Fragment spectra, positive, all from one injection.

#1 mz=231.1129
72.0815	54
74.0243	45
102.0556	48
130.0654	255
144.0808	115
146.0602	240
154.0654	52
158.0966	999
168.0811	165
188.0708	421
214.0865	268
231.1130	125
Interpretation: [M+H]+, C13H14N2O2, CC1NC(C(=O)O)Cc2c1[nH]c1ccccc21, Tetrahydroharman-3-carboxylic acid [level 2] Stereochemistry is not determined. Belongs to Alkaloids and derivatives / Harmala alkaloids. Observed at 1.9 min.

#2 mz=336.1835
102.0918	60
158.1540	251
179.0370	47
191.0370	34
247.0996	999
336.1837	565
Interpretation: Neutral formula C18H26ClN3O ([M+H]+); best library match Hydroxychloroquine, SMILES c12ccc(Cl)cc1nccc2NC(C)CCCN(CC)CCO. Compound class: Organoheterocyclic compounds > Quinolines and derivatives. Observed at 1.4 min.

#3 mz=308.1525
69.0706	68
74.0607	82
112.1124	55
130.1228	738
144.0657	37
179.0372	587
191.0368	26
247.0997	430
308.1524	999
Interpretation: Level 2: Cletoquine | C16H22ClN3O | [M+H]+ | c1(Cl)ccc2c(NC(C)CCCNCCO)ccnc2c1 A positional isomer or stereoisomer could give the same spectrum. Observed at 1.3 min.

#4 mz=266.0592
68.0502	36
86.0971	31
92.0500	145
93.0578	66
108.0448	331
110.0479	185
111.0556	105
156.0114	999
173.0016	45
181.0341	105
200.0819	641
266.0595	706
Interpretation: The ion is C11H12N3O3S+. Likely class: Benzene and substituted derivatives. Observed at 1.6 min.

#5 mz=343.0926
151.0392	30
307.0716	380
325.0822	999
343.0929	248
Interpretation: Ion C17H15N2O6+, likely [M+H]+ of C17H14N2O6; structure open. Observed at 1.9 min.

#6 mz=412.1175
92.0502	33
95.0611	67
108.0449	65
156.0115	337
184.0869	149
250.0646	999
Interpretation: Ion C17H22N3O7S+, likely [M+H]+ of C17H21N3O7S; structure open. Observed at 2.0 min.
Chance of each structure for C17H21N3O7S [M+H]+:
  0.25 O=S(=O)(Nc1ccccn1)c1ccc(NC2OC(CO)C(O)C(O)C2O)cc1
  0.05 Nc1ccc(S(=O)(=O)N(c2ccccn2)C2OC(CO)C(O)C(O)C2O)cc1 (in silico)
  0.70 other

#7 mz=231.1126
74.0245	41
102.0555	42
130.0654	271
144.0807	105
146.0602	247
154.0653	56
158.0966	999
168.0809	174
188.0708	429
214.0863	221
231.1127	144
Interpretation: Tetrahydroharman-3-carboxylic acid, C13H14N2O2, [M+H]+, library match (level 2). SMILES CC1NC(C(=O)O)Cc2c1[nH]c1ccccc21 A positional isomer or stereoisomer could give the same spectrum. Belongs to Alkaloids and derivatives / Harmala alkaloids. Observed at 1.6 min.

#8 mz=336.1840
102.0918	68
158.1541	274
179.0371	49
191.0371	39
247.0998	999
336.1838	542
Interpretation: [M+H]+, C18H26ClN3O, CCN(CCO)CCCC(C)Nc1ccnc2cc(Cl)ccc12, Hydroxychloroquine [level 2] A positional isomer or stereoisomer could give the same spectrum. (Organoheterocyclic compounds > Quinolines and derivatives). Observed at 2.2 min.

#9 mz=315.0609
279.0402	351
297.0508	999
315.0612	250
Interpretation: Ion C15H11N2O6+, likely [M+H]+ of C15H10N2O6; structure open. Observed at 1.5 min.

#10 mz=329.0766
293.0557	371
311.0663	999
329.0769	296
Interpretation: Ion C16H13N2O6+, likely [M+H]+ of C16H12N2O6; structure open. Observed at 1.5 min.
Chance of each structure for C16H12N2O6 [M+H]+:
  0.25 Actinocin, Cc1c2oc3c(C)ccc(C(=O)O)c3nc-2c(C(=O)O)c(N)c1=O
  0.08 O=C(O)c1cccc(N=CC=Nc2cccc(C(=O)O)c2O)c1O
  0.06 O=C(O)c1cc(N=CC=Nc2ccc(O)c(C(=O)O)c2)ccc1O
  0.04 O=C(O)c1ccc(N=CC=Nc2ccc(C(=O)O)c(O)c2)cc1O
  0.57 other

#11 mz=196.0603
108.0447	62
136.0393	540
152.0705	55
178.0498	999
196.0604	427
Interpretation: Ion C9H10NO4+, likely [M+H]+ of C9H9NO4; structure open. Observed at 1.7 min.

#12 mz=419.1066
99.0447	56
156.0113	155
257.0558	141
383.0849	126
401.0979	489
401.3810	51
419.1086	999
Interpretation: Precursor ion composition C20H20FN2O5S+; no structure assigned. Observed at 1.8 min.

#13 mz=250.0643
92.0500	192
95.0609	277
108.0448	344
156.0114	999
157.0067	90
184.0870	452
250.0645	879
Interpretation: [M+H]+ of Sulfapyridine (C11H11N3O2S); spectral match. Nc1ccc(S(=O)(=O)Nc2ccccn2)cc1. (Benzenoids / Benzene and substituted derivatives). Observed at 1.7 min.

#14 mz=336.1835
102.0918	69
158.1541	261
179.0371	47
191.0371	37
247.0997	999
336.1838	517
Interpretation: Level 2: Hydroxychloroquine | C18H26ClN3O | [M+H]+ | CCN(CCO)CCCC(C)Nc1ccnc2cc(Cl)ccc12. Observed at 1.7 min.

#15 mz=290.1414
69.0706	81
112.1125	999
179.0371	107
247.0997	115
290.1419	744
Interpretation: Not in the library, but it fragments like Cletoquine (CC(CCCNCCO)Nc1ccnc2cc(Cl)ccc12) offset by -18.0106 = -H2O. Ion formula C16H21ClN3+. Treat the relationship as a lead only. Observed at 1.4 min.

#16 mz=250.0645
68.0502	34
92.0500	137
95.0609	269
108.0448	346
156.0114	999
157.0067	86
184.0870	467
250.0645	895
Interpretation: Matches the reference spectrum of Sulfapyridine. Formula C11H11N3O2S, ion [M+H]+, structure Nc1ccc(S(=O)(=O)Nc2ccccn2)cc1. No standard was run, so an isomer is possible. Observed at 2.0 min.

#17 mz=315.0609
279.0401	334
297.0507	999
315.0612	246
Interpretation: Ion C15H11N2O6+, likely [M+H]+ of C15H10N2O6; structure open. Observed at 1.7 min.

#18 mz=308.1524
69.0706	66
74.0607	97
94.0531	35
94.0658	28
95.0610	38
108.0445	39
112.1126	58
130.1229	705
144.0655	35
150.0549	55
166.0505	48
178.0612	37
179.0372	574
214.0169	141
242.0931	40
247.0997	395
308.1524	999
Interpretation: Neutral formula C16H22ClN3O ([M+H]+); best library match Cletoquine, SMILES CC(CCCNCCO)Nc1ccnc2cc(Cl)ccc12. Observed at 1.8 min.

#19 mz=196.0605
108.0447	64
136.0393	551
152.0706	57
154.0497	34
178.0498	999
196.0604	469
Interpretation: Ion C9H10NO4+, likely [M+H]+ of C9H9NO4; structure open. Observed at 2.0 min.

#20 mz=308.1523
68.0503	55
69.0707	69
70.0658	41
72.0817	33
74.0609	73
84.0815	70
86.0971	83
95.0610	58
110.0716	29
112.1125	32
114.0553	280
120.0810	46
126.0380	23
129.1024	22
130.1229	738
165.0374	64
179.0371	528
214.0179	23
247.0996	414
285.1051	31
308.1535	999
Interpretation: Cletoquine, CC(CCCNCCO)Nc1ccnc2cc(Cl)ccc12; C16H22ClN3O, [M+H]+. No standard was run. Likely class: Quinolines and derivatives. Observed at 2.1 min.
Chance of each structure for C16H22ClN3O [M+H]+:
  0.95 Cletoquine, CC(CCCNCCO)Nc1ccnc2cc(Cl)ccc12
  0.05 other

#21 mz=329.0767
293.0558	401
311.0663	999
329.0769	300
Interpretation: Ion C16H13N2O6+, likely [M+H]+ of C16H12N2O6; structure open. Observed at 1.8 min.
Chance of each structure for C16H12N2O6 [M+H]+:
  0.25 Actinocin, Cc1c2oc3c(C)ccc(C(=O)O)c3nc-2c(C(=O)O)c(N)c1=O
  0.08 O=C(O)c1cccc(N=CC=Nc2cccc(C(=O)O)c2O)c1O
  0.06 O=C(O)c1cc(N=CC=Nc2ccc(O)c(C(=O)O)c2)ccc1O
  0.04 O=C(O)c1ccc(N=CC=Nc2ccc(C(=O)O)c(O)c2)cc1O
  0.57 other

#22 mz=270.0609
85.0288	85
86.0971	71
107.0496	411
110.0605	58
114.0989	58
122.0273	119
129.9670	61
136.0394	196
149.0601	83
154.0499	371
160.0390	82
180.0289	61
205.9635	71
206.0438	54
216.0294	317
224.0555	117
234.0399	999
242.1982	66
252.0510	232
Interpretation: Ion C11H12NO7+, likely [M+H]+ of C11H11NO7; structure open. Likely class: Benzene and substituted derivatives. Observed at 1.3 min.
Chance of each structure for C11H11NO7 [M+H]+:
  0.14 O=C(O)CC(Nc1cc(C(=O)O)ccc1O)C(=O)O
  0.06 O=C(O)CC(O)C(=O)Nc1ccc(O)c(C(=O)O)c1 (in silico)
  0.06 O=C(CC(O)C(=O)O)Nc1ccc(O)c(C(=O)O)c1 (in silico)
  0.74 other

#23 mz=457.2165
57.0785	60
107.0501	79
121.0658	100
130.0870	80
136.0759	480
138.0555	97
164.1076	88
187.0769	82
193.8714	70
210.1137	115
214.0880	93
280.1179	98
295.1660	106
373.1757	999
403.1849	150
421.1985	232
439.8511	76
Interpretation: Ion C21H33N2O9+, likely [M+H]+ of C21H32N2O9; structure open. Likely class: Carboxylic acids and derivatives. Observed at 1.4 min.

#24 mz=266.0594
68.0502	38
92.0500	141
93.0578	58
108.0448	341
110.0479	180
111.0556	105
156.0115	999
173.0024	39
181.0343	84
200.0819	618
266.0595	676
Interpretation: The ion is C11H12N3O3S+. Likely class: Benzene and substituted derivatives. Observed at 2.1 min.

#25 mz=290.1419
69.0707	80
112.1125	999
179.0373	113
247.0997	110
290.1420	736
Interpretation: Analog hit: Cletoquine | CC(CCCNCCO)Nc1ccnc2cc(Cl)ccc12 | [M+H]+ | delta -18.0106 | -H2O. That gives C16H21ClN3+. The scaffold is a hypothesis. Observed at 2.1 min.

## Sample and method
Source: Homo sapiens
Acquired on: Q Exactive
Method: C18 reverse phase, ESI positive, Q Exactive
Clinical group: rheumatoid arthritis
Treatment: anti-inflammatory diet
Extract: methanol-water (1:1)
Time: visit T1
Material: feces
Study: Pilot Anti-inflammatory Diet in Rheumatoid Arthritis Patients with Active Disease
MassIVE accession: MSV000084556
